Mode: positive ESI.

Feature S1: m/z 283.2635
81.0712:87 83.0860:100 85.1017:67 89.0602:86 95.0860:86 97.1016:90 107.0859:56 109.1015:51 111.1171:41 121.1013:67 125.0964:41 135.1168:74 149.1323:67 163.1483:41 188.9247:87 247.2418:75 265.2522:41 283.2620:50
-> Ion formula C18H35O2+; adduct and structure open. Estimated probability 1.00. Eluted at 8 s.
Peak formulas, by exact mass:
m/z 83.0860 C6H11+
m/z 85.1017 C6H13+ (loss of C12H22O2)
m/z 95.0860 C7H11+ (loss of C11H24O2)
m/z 97.1016 C7H13+ (loss of C11H22O2)
m/z 107.0859 C8H11+ (loss of C10H24O2)
m/z 109.1015 C8H13+ (loss of C10H22O2)
m/z 111.1171 C8H15+ (loss of C10H20O2)
m/z 121.1013 C9H13+ (loss of C9H22O2)
m/z 125.0964 C8H13O+ (loss of C10H22O)
m/z 135.1168 C10H15+ (loss of C8H20O2)
m/z 149.1323 C11H17+ (loss of C7H18O2)
m/z 247.2418 C18H31+ (loss of 2 H2O)
m/z 265.2522 C18H33O+ (loss of H2O)
m/z 283.2620 C18H35O2+ precursor

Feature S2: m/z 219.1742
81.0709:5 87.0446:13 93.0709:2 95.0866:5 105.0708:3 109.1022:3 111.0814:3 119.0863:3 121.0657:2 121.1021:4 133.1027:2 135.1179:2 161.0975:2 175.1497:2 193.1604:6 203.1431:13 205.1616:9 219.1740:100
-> Ion formula C15H23O+; adduct and structure open. Estimated probability 0.91. Eluted at 11 s.
Peak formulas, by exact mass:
m/z 81.0709 C6H9+ (loss of C9H14O)
m/z 93.0709 C7H9+ (loss of C8H14O)
m/z 95.0866 C7H11+ (loss of C8H12O)
m/z 105.0708 C8H9+ (loss of C7H14O)
m/z 109.1022 C8H13+ (loss of C7H10O)
m/z 111.0814 C7H11O+ (loss of C8H12)
m/z 119.0863 C9H11+ (loss of C6H12O)
m/z 121.0657 C8H9O+ (loss of C7H14)
m/z 121.1021 C9H13+ (loss of C6H10O)
m/z 135.1179 C10H15+ (loss of C5H8O)
m/z 203.1431 C14H19O+ (loss of CH4)
m/z 219.1740 C15H23O+ precursor

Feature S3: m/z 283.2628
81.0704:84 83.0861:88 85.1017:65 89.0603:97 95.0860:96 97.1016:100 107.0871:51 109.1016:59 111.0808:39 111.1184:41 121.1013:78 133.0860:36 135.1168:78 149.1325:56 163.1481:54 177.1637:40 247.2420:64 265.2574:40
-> Ion formula C18H35O2+; adduct and structure open. Estimated probability 1.00. Eluted at 13 s.
Peak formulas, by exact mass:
m/z 81.0704 C6H9+
m/z 83.0861 C6H11+
m/z 85.1017 C6H13+ (loss of C12H22O2)
m/z 95.0860 C7H11+ (loss of C11H24O2)
m/z 97.1016 C7H13+ (loss of C11H22O2)
m/z 109.1016 C8H13+ (loss of C10H22O2)
m/z 111.0808 C7H11O+ (loss of C11H24O)
m/z 121.1013 C9H13+ (loss of C9H22O2)
m/z 135.1168 C10H15+ (loss of C8H20O2)
m/z 149.1325 C11H17+ (loss of C7H18O2)
m/z 247.2420 C18H31+ (loss of 2 H2O)

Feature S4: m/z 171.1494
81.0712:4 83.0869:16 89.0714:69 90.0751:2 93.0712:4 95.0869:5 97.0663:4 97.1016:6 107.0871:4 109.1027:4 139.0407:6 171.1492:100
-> C9H19N2O+; most likely C9H18N2O as [M+H]+. No structure assigned. Estimated probability 0.91. Eluted at 14 s.
Ranked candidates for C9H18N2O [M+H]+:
3-Cyclohexyl-1,1-dimethylurea, CN(C)C(=O)NC1CCCCC1 (25%)
1-Cyclohexyl-3-ethylurea, CCNC(=O)NC1CCCCC1 (5%)
not listed (70%)
Peak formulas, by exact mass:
m/z 89.0714 C3H9N2O+ (loss of C6H10)
m/z 97.1016 C7H13+ (loss of C2H6N2O)
m/z 171.1492 C9H19N2O+ precursor

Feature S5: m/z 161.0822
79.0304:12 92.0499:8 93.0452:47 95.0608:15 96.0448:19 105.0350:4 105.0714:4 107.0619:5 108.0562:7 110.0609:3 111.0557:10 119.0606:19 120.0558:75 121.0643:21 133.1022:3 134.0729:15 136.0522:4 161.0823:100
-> Ion formula C8H9N4+; adduct and structure open. Estimated probability 0.97. Eluted at 16 s.
Peak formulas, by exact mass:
m/z 92.0499 C6H6N+ (loss of C2H3N3)
m/z 93.0452 C5H5N2+ (loss of C3H4N2)
m/z 95.0608 C5H7N2+ (loss of C3H2N2)
m/z 108.0562 C5H6N3+ (loss of C3H3N)
m/z 119.0606 C7H7N2+ (loss of CH2N2)
m/z 120.0558 C6H6N3+ (loss of C2H3N)
m/z 121.0643 C6H7N3+•
m/z 161.0823 C8H9N4+ precursor

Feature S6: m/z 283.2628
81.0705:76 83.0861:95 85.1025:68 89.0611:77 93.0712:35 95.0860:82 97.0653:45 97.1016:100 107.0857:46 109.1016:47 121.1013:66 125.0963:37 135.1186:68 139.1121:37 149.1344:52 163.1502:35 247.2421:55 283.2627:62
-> Ion formula C18H35O2+; adduct and structure open. Estimated probability 1.00. Eluted at 19 s.
Peak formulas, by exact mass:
m/z 81.0705 C6H9+
m/z 83.0861 C6H11+
m/z 95.0860 C7H11+ (loss of C11H24O2)
m/z 97.0653 C6H9O+ (loss of C12H26O)
m/z 97.1016 C7H13+ (loss of C11H22O2)
m/z 107.0857 C8H11+ (loss of C10H24O2)
m/z 109.1016 C8H13+ (loss of C10H22O2)
m/z 121.1013 C9H13+ (loss of C9H22O2)
m/z 125.0963 C8H13O+ (loss of C10H22O)
m/z 139.1121 C9H15O+ (loss of C9H20O)
m/z 247.2421 C18H31+ (loss of 2 H2O)
m/z 283.2627 C18H35O2+ precursor

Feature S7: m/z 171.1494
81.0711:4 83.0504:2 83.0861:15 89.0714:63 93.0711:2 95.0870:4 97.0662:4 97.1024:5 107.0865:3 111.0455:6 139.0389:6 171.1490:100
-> C9H19N2O+; most likely C9H18N2O as [M+H]+. No structure assigned. Estimated probability 0.91. Eluted at 19 s.
Ranked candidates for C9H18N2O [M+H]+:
3-Cyclohexyl-1,1-dimethylurea, CN(C)C(=O)NC1CCCCC1 (25%)
1-Cyclohexyl-3-ethylurea, CCNC(=O)NC1CCCCC1 (5%)
not listed (70%)
Peak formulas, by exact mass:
m/z 83.0861 C6H11+ (loss of C3H8N2O)
m/z 89.0714 C3H9N2O+ (loss of C6H10)
m/z 107.0865 C8H11+ (loss of CH8N2O)
m/z 171.1490 C9H19N2O+ precursor

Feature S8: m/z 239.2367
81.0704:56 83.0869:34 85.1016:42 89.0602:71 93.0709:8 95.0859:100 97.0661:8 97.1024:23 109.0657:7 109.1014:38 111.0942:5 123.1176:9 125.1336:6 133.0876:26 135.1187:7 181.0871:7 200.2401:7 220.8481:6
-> Ion formula C16H31O+; adduct and structure open. Likely class: Fatty Acyls. Estimated probability 1.00. Eluted at 22 s.
Peak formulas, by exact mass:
m/z 81.0704 C6H9+ (loss of C10H22O)
m/z 85.1016 C6H13+ (loss of C10H18O)
m/z 93.0709 C7H9+ (loss of C9H22O)
m/z 95.0859 C7H11+ (loss of C9H20O)
m/z 109.1014 C8H13+ (loss of C8H18O)
m/z 123.1176 C9H15+ (loss of C7H16O)
m/z 125.1336 C9H17+ (loss of C7H14O)

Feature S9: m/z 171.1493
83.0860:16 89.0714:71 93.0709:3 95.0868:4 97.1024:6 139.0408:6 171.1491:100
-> C9H19N2O+; most likely C9H18N2O as [M+H]+. No structure assigned. Estimated probability 0.91. Eluted at 24 s.
Ranked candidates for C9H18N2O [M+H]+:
3-Cyclohexyl-1,1-dimethylurea, CN(C)C(=O)NC1CCCCC1 (25%)
1-Cyclohexyl-3-ethylurea, CCNC(=O)NC1CCCCC1 (5%)
not listed (70%)
Peak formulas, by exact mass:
m/z 83.0860 C6H11+ (loss of C3H8N2O)
m/z 89.0714 C3H9N2O+ (loss of C6H10)
m/z 93.0709 C7H9+ (loss of C2H10N2O)
m/z 171.1491 C9H19N2O+ precursor

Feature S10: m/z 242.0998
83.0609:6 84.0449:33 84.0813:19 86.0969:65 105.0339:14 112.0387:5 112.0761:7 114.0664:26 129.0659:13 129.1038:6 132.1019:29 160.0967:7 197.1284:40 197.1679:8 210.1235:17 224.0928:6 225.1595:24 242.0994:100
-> Ion formula C9H17NNaO5+; adduct and structure open. Another ion of the same compound would help confirm this. Estimated probability 0.91. Eluted at 35 s.
Peak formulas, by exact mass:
m/z 84.0449 C4H6NO+ (loss of C5H11NaO4)
m/z 84.0813 C5H10N+ (loss of C4H7NaO5)
m/z 86.0969 C5H12N+ (loss of C4H5NaO5)
m/z 105.0339 C7H5O+ (loss of C2H12NNaO4)
m/z 112.0387 C5H6NO2+ (loss of C4H11NaO3)
m/z 112.0761 C6H10NO+ (loss of C3H7NaO4)
m/z 132.1019 C6H14NO2+ (loss of C3H3NaO3)
m/z 160.0967 C7H14NO3+ (loss of C2H3NaO2)
m/z 242.0994 C9H17NNaO5+ precursor

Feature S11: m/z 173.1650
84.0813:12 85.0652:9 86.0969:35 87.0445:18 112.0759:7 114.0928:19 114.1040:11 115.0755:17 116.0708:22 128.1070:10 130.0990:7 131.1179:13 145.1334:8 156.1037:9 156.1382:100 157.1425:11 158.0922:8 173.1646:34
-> C9H21N2O+; most likely C9H20N2O as [M+H]+. No structure assigned. Likely class: Carboximidic acids and derivatives. Estimated probability 0.98. Eluted at 37 s.
Peak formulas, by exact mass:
m/z 84.0813 C5H10N+ (loss of C4H11NO)
m/z 85.0652 C5H9O+ (loss of C4H12N2)
m/z 86.0969 C5H12N+ (loss of C4H9NO)
m/z 128.1070 C7H14NO+ (loss of C2H7N)
m/z 131.1179 C6H15N2O+ (loss of C3H6)
m/z 145.1334 C7H17N2O+ (loss of C2H4)
m/z 156.1382 C9H18NO+ (loss of NH3)
m/z 173.1646 C9H21N2O+ precursor

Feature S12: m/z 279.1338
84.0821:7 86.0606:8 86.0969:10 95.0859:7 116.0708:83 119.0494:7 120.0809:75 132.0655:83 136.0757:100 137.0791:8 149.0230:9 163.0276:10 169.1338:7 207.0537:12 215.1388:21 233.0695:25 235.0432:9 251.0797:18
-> C14H19N2O4+; most likely C14H18N2O4 as [M+H]+. No structure assigned. Likely class: Carboxylic acids and derivatives. Estimated probability 0.95. Eluted at 37 s.
Ranked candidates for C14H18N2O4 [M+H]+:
tyrosyl-proline, NC(Cc1ccc(O)cc1)C(=O)N1CCCC1C(=O)O (13%)
NC(Cc1ccccc1)C(=O)N1CC(O)CC1C(=O)O (11%)
not listed (76%)
Peak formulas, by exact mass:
m/z 86.0606 C4H8NO+ (loss of C10H11NO3)
m/z 86.0969 C5H12N+ (loss of C9H7NO4)
m/z 95.0859 C7H11+ (loss of C7H8N2O4)
m/z 116.0708 C5H10NO2+ (loss of C9H9NO2)
m/z 119.0494 C8H7O+ (loss of C6H12N2O3)
m/z 120.0809 C8H10N+ (loss of C6H9NO4)
m/z 132.0655 C5H10NO3+ (loss of C9H9NO)
m/z 136.0757 C8H10NO+ (loss of C6H9NO3)
m/z 149.0230 C8H5O3+ (loss of C6H14N2O)
m/z 163.0276 C8H5NO3+•
m/z 207.0537 C10H9NO4+•
m/z 233.0695 C12H11NO4+•

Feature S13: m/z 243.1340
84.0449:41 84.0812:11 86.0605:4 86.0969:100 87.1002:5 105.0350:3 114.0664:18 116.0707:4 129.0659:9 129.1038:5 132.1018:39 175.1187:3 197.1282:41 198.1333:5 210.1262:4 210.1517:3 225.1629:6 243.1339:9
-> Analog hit: Pyroglutamylvaline | CC(C)C(NC(=O)C1CCC(=O)N1)C(=O)O | [M+H]+ | delta +14.0157 | +CH2. (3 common, 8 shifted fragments) Formula C11H18N2O4, [M+H]+. The scaffold is a hypothesis. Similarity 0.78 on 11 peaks. Eluted at 39 s.
Peak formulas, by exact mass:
m/z 84.0449 C4H6NO+ (loss of C7H13NO3)
m/z 84.0812 C5H10N+ (loss of C6H9NO4)
m/z 86.0969 C5H12N+ (loss of C6H7NO4)
m/z 129.0659 C5H9N2O2+ (loss of C6H10O2)
m/z 132.1018 C6H14NO2+ (loss of C5H5NO2)
m/z 197.1282 C10H17N2O2+ (loss of CH2O2)
m/z 243.1339 C11H19N2O4+ precursor

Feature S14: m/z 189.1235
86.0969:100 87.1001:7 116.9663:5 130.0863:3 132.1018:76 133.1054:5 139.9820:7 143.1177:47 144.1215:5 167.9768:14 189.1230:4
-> C8H17N2O3+; most likely C8H16N2O3 as [M+H]+. No structure assigned. Estimated probability 0.98. Eluted at 41 s.
Ranked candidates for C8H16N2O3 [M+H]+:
Gly-Leu, CC(C)CC(NC(=O)CN)C(=O)O (35%)
Gly-Ile, CCC(C)C(NC(=O)CN)C(=O)O (8%)
not listed (57%)
Peak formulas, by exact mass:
m/z 86.0969 C5H12N+ (loss of C3H5NO3)
m/z 132.1018 C6H14NO2+ (loss of C2H3NO)
m/z 143.1177 C7H15N2O+ (loss of CH2O2)
m/z 189.1230 C8H17N2O3+ precursor

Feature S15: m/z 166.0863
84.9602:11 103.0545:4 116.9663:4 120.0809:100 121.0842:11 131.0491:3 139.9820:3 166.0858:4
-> Ion formula C9H12NO2+; adduct and structure open. Possibly formed in the source. Estimated probability 1.00. Eluted at 41 s.
Peak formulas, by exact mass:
m/z 120.0809 C8H10N+ (loss of CH2O2)
m/z 166.0858 C9H12NO2+ precursor

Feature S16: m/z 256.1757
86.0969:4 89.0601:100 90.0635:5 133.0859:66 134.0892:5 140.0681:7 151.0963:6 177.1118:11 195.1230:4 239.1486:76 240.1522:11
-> [M+NH4]+ of C10H22O6: pentaethylene glycol, OCCOCCOCCOCCOCCO. Likely class: Organooxygen compounds. Estimated probability 0.90. Eluted at 42 s.
Ranked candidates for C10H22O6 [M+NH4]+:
pentaethylene glycol, OCCOCCOCCOCCOCCO (90%)
not listed (10%)
Peak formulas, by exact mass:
m/z 89.0601 C4H9O2+ (piece *CCOCCO)
m/z 133.0859 C6H13O3+ (piece *CCOCCOCCO)
m/z 151.0963 C6H15O4+ (piece *OCCOCCOCCO)
m/z 177.1118 C8H17O4+ (piece *CCOCCOCCOCCO)
m/z 195.1230 C8H19O5+ (piece *OCCOCCOCCOCCO)
m/z 239.1486 C10H23O6+ (loss of NH3)

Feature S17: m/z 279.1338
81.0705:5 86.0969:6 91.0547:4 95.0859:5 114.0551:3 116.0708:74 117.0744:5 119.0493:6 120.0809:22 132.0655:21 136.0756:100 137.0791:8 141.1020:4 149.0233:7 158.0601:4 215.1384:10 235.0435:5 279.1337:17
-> [M+H]+ of C14H18N2O4. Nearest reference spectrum tyrosyl-proline, NC(Cc1ccc(O)cc1)C(=O)N1CCCC1C(=O)O; the fit is partial, so an isomer is as likely. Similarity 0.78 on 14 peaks. Eluted at 43 s.
Peak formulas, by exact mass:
m/z 86.0969 C5H12N+ (loss of C9H7NO4)
m/z 91.0547 C7H7+ (loss of C7H12N2O4)
m/z 114.0551 C5H8NO2+ (loss of C9H11NO2)
m/z 116.0708 C5H10NO2+ (loss of C9H9NO2)
m/z 119.0493 C8H7O+ (loss of C6H12N2O3)
m/z 120.0809 C8H10N+ (loss of C6H9NO4)
m/z 136.0756 C8H10NO+ (loss of C6H9NO3)
m/z 149.0233 C8H5O3+ (loss of C6H14N2O)
m/z 279.1337 C14H19N2O4+ precursor

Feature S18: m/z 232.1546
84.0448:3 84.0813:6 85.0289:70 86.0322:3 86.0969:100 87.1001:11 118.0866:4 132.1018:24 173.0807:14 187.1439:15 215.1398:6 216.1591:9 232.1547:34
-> Level 3: CAR 4:0 | C11H21NO4 | [M+H]+. The spectrum gives chain length, not branching or attachment site. Eluted at 43 s.
Peak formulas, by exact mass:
m/z 84.0813 C5H10N+ (loss of C6H12O4)
m/z 85.0289 C4H5O2+ (loss of C7H17NO2)
m/z 86.0969 C5H12N+ (loss of C6H10O4)
m/z 118.0866 C5H12NO2+ (loss of C6H10O2)
m/z 132.1018 C6H14NO2+ (loss of C5H8O2)
m/z 173.0807 C8H13O4+ (loss of C3H9N)
m/z 232.1547 C11H22NO4+ precursor

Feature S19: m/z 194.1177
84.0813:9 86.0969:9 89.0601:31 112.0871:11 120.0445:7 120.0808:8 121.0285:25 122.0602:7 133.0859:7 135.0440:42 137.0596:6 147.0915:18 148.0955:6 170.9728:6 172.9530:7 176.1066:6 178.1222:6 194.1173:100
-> Ion formula C11H16NO2+; adduct and structure open. Estimated probability 0.98. Eluted at 46 s.
Peak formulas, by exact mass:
m/z 84.0813 C5H10N+ (loss of C6H6O2)
m/z 86.0969 C5H12N+ (loss of C6H4O2)
m/z 120.0445 C7H6NO+ (loss of C4H10O)
m/z 120.0808 C8H10N+ (loss of C3H6O2)
m/z 121.0285 C7H5O2+ (loss of C4H11N)
m/z 122.0602 C7H8NO+ (loss of C4H8O)
m/z 135.0440 C8H7O2+ (loss of C3H9N)
m/z 137.0596 C8H9O2+ (loss of C3H7N)
m/z 176.1066 C11H14NO+ (loss of H2O)
m/z 194.1173 C11H16NO2+ precursor

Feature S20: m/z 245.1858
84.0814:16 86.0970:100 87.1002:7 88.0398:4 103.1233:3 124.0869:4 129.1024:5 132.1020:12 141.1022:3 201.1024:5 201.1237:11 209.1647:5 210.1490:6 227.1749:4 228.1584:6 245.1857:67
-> C12H25N2O3+; most likely C12H24N2O3 as [M+H]+. No structure assigned. Estimated probability 0.91. Eluted at 47 s.
Ranked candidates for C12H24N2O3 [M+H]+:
NCCCCCNC(=O)CCCCCC(=O)O (in silico) (20%)
not listed (80%)
Peak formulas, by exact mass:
m/z 84.0814 C5H10N+ (loss of C7H15NO3)
m/z 86.0970 C5H12N+ (loss of C7H13NO3)
m/z 88.0398 C3H6NO2+ (loss of C9H19NO)
m/z 129.1024 C6H13N2O+ (loss of C6H12O2)
m/z 132.1020 C6H14NO2+ (loss of C6H11NO)
m/z 201.1237 C9H17N2O3+ (loss of C3H8)
m/z 209.1647 C12H21N2O+ (loss of 2 H2O)
m/z 210.1490 C12H20NO2+ (loss of H2O + NH3)
m/z 245.1857 C12H25N2O3+ precursor

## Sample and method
Organism or sample type: Homo sapiens
Mass spectrometer: Q Exactive
Preparation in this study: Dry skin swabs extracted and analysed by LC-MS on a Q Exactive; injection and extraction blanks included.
Material: skin swab, left hip (dry swab)
Time: 16 days since placement
Clinical group: post rupture
Title: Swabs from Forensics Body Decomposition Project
